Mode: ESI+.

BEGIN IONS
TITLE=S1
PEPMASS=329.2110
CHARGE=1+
329.213 999 C21H29O3+ (precursor)
165.091 579 C10H13O2+
297.186 187 C20H25O2+
105.070 179 C8H9+
81.070 166 C6H9+
93.070 162 C7H9+
311.202 131
121.101 127 C9H13+
95.086 127 C7H11+
119.086 120 C9H11+
107.086 107 C8H11+
137.096 104 C9H13O+
109.065 102 C7H9O+
145.102 91 C11H13+
END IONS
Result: The ion is C21H29O3+. Estimated probability 1.00. Observed at 633 s.

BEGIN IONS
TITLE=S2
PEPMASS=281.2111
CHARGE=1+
203.180 999 C15H23+
109.101 751 C8H13+
95.086 746 C7H11+
119.086 567 C9H11+
101.060 518 C5H9O2+
133.101 474 C10H13+
81.070 410 C6H9+
123.117 275 C9H15+
121.101 225 C9H13+
105.070 208 C8H9+
91.054 206 C7H7+
231.175 202 C16H23O+
147.117 177 C11H15+
155.070 167 C8H11O3+
END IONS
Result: The ion is C17H29O3+. Estimated probability 1.00. Observed at 629 s.

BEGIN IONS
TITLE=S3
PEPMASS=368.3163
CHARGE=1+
333.279 999 C22H37O2+
351.290 508 C22H39O3+
350.306 341 C22H40NO2+
318.215 305
262.189 162
81.070 99 C6H9+
95.086 99 C7H11+
93.070 87 C7H9+
135.117 83 C10H15+
165.128 82 C11H17O+
107.086 79 C8H11+
121.101 77 C9H13+
109.101 74 C8H13+
163.076 63 C10H11O2+
END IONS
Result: The ion is C22H42NO3+. Estimated probability 1.00. Observed at 622 s.

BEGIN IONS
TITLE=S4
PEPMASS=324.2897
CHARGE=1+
307.263 999 C20H35O2+
95.086 649 C7H11+
81.070 568 C6H9+
109.101 457 C8H13+
123.117 276 C9H15+
324.290 265 C20H38NO2+ (precursor)
89.060 181
289.253 165 C20H33O+
147.117 139 C11H15+
121.101 128 C9H13+
83.086 115 C6H11+
93.070 109 C7H9+
127.112 109 C8H15O+
85.101 108 C6H13+
END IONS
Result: The ion is C20H38NO2+. Estimated probability 1.00. Observed at 632 s.

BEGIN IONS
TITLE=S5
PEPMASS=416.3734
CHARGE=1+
132.102 999 C6H14NO2+
311.295 759 C20H39O2+
416.374 750 C24H50NO4+ (precursor)
114.091 140 C6H12NO+
88.076 85 C4H10NO+
150.113 41 C6H16NO3+
95.086 28
283.263 27
84.081 26
END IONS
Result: The ion is C24H50NO4+. Likely class: Fatty Acyls. Estimated probability 1.00. Observed at 623 s.

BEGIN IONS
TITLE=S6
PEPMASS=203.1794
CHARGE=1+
203.180 999 C15H23+ (precursor)
133.101 460 C10H13+
119.086 455 C9H11+
91.054 271 C7H7+
147.117 232 C11H15+
121.101 218 C9H13+
105.070 164 C8H9+
161.132 138 C12H17+
95.086 138 C7H11+
81.070 107 C6H9+
107.085 96 C8H11+
175.149 91 C13H19+
109.101 70 C8H13+
93.070 70 C7H9+
END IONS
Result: The ion is C15H23+. Estimated probability 1.00. Possibly an in-source product of S2. Observed at 631 s.

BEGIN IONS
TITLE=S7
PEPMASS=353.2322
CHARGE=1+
289.180 999 C18H25O3+
163.075 894 C10H11O2+
203.128 625 C10H19O4+
125.096 490 C8H13O+
321.206 374 C19H29O4+
107.086 296 C8H11+
97.101 285 C7H13+
135.081 220 C9H11O+
153.091 199 C9H13O2+
109.101 145 C8H13+
137.096 137 C9H13O+
79.054 113 C6H7+
171.102 109 C9H15O3+
185.117 105 C10H17O3+
END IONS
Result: The ion is C20H33O5+. Likely class: Fatty Acyls. Estimated probability 1.00. Observed at 636 s.

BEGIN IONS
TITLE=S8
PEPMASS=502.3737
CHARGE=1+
89.060 999
121.065 731 C8H9O+
133.086 657
165.091 376 C10H13O2+
359.206 345 C18H31O7+
291.232 302
485.347 187 C27H49O7+
149.096 172 C10H13O+
147.080 171 C10H11O+
85.101 150 C6H13+
177.112 143
135.080 141 C9H11O+
209.118 116 C12H17O3+
163.112 109 C11H15O+
END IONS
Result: The ion is C27H52NO7+. Likely class: Benzene and substituted derivatives. Estimated probability 1.00. Observed at 638 s.

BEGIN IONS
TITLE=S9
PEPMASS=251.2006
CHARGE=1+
251.201 999 C16H27O2+ (precursor)
125.096 325 C8H13O+
95.086 288 C7H11+
85.101 260 C6H13+
121.101 245 C9H13+
113.096 233 C7H13O+
109.101 189 C8H13+
93.070 152 C7H9+
81.070 148 C6H9+
135.117 135 C10H15+
233.190 119 C16H25O+
107.086 119 C8H11+
79.054 115 C6H7+
215.180 108 C16H23+
END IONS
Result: The ion is C16H27O2+. Estimated probability 1.00. Observed at 641 s.

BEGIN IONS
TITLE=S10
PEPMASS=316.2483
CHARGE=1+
299.222 999 C17H31O4+
254.248 783 C16H32NO+
203.180 777 C15H23+
101.060 663 C5H9O2+
239.201 612 C15H27O2+
113.096 589 C7H13O+
85.101 555 C6H13+
281.212 506 C17H29O3+
221.190 327 C15H25O+
109.101 293 C8H13+
95.086 260 C7H11+
256.227 232 C15H30NO2+
93.070 207 C7H9+
81.070 170 C6H9+
END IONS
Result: The ion is C17H34NO4+. Estimated probability 1.00. Observed at 620 s.

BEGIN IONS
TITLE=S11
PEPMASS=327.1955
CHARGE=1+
327.196 999 C21H27O3+ (precursor)
161.096 645 C11H13O+
165.091 465 C10H13O2+
133.101 431 C10H13+
162.104 412 C11H14O+•
121.101 313 C9H13+
95.086 279 C7H11+
81.070 229 C6H9+
105.070 213 C8H9+
217.195 186
147.081 185 C10H11O+
295.169 161 C20H23O2+
119.086 146 C9H11+
109.101 141 C8H13+
END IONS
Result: The ion is C21H27O3+. Estimated probability 1.00. Observed at 624 s.

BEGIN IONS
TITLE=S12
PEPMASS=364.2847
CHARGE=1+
144.102 999 C7H14NO2+
364.285 722 C22H38NO3+ (precursor)
98.097 427 C6H12N+
347.258 336 C22H35O3+
116.107 215 C6H14NO+
346.275 126 C22H36NO2+
198.149 104 C11H20NO2+
126.092 74 C7H12NO+
207.138 67 C13H19O2+
81.070 52 C6H9+
179.143 51 C12H19O+
329.248 38
241.217 37
318.280 32
END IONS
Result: The ion is C22H38NO3+. Estimated probability 0.97. Observed at 634 s.

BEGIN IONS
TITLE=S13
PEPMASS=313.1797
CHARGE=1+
313.180 999 C20H25O3+ (precursor)
161.096 350 C11H13O+
133.101 188 C10H13+
107.086 142 C8H11+
151.076 140 C9H11O2+
295.170 129 C20H23O2+
189.128 124 C13H17O+
269.190 120 C19H25O+
253.159 112 C18H21O+
105.070 104 C8H9+
119.086 92 C9H11+
81.070 88 C6H9+
267.175 82 C19H23O+
121.101 80 C9H13+
END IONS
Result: The ion is C20H25O3+. Estimated probability 1.00. Observed at 623 s.

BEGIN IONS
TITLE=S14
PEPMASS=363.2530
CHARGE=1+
261.185 999 C17H25O2+
133.101 193 C10H13+
193.123 98 C12H17O2+
109.065 77 C7H9O+
151.075 76 C9H11O2+
131.086 53 C10H11+
119.086 53 C9H11+
135.081 50 C9H11O+
85.065 48 C5H9O+
161.096 45 C11H13O+
173.096 44 C12H13O+
121.102 43 C9H13+
95.049 42 C6H7O+
348.054 40
END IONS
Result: The ion is C22H35O4+. Estimated probability 1.00. Observed at 640 s.

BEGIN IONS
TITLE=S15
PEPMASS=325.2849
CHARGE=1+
112.076 999 C6H10NO+
325.285 327 C19H37N2O2+ (precursor)
95.086 77 C7H11+
86.097 62 C5H12N+
81.070 46 C6H9+
308.265 41
109.101 38
237.114 36
105.070 33
135.117 32
84.081 32
123.080 30
290.254 28
END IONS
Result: The ion is C19H37N2O2+. Estimated probability 0.96. Observed at 645 s.

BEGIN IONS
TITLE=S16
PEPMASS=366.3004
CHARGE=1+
349.274 999 C22H37O3+
95.086 218 C7H11+
81.070 210 C6H9+
334.311 210
303.268 202 C21H35O+
331.263 161 C22H35O2+
366.299 152 C22H40NO3+ (precursor)
109.101 134 C8H13+
179.143 88 C12H19O+
89.060 76
321.281 74
93.070 72 C7H9+
107.086 68 C8H11+
127.112 66 C8H15O+
END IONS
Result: The ion is C22H40NO3+. Estimated probability 1.00. Observed at 626 s.

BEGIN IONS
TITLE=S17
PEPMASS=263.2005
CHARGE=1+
203.180 999 C15H23+
119.086 456 C9H11+
133.101 444 C10H13+
231.175 418 C16H23O+
263.201 347 C17H27O2+ (precursor)
91.054 170 C7H7+
105.070 160 C8H9+
147.117 146 C11H15+
121.101 90 C9H13+
107.085 79 C8H11+
179.107 79 C11H15O2+
147.081 70 C10H11O+
81.070 67 C6H9+
161.132 66 C12H17+
END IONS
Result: The ion is C17H27O2+. Estimated probability 1.00. Observed at 631 s.

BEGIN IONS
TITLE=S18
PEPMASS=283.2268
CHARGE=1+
155.107 999 C9H15O2+
113.096 470 C7H13O+
85.101 463 C6H13+
251.201 383 C16H27O2+
141.127 251 C9H17O+
121.101 212 C9H13+
223.206 185 C15H27O+
95.086 168 C7H11+
81.070 159 C6H9+
125.096 118 C8H13O+
233.190 96 C16H25O+
139.112 95 C9H15O+
109.101 80 C8H13+
123.117 72 C9H15+
END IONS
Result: The ion is C17H31O3+. Estimated probability 1.00. Observed at 641 s.

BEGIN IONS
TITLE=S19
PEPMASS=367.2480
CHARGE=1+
221.154 999 C14H21O2+
249.185 646 C16H25O2+
335.223 272 C20H31O4+
87.081 235 C5H11O+
95.086 196 C7H11+
332.266 188
303.194 180
81.070 173 C6H9+
109.101 149 C8H13+
350.277 127
133.101 102 C10H13+
275.202 94 C18H27O2+
93.070 91 C7H9+
107.085 88 C8H11+
END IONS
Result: C21H35O5+; most likely C21H34O5 as [M+H]+. No structure assigned. Estimated probability 0.91. Observed at 640 s.
Ranked candidates for C21H34O5 [M+H]+: CC12CCC(O)CC1CCC1C2C(O)CC2(C)C1CCC2(O)C(=O)CO (0.10); not listed (0.90)

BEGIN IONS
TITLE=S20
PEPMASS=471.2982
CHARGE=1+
426.241 999 C21H33FN3O5+
126.091 765 C7H12NO+
98.097 283 C6H12N+
81.070 49 C6H9+
454.271 32
398.246 23
154.123 21
END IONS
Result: C23H40FN4O5+ fits the precursor and fragments; [M+H]+ of C23H39FN4O5. Structure not assigned. Observed at 639 s.

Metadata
Source given for the study: Ocean Environmental Samples
Acquired on: Q Exactive
This injection: method: Q Exactive LC-MS
Project: 220420 PlumesBlooms EnvMetabOrbi
Keywords: Ocean
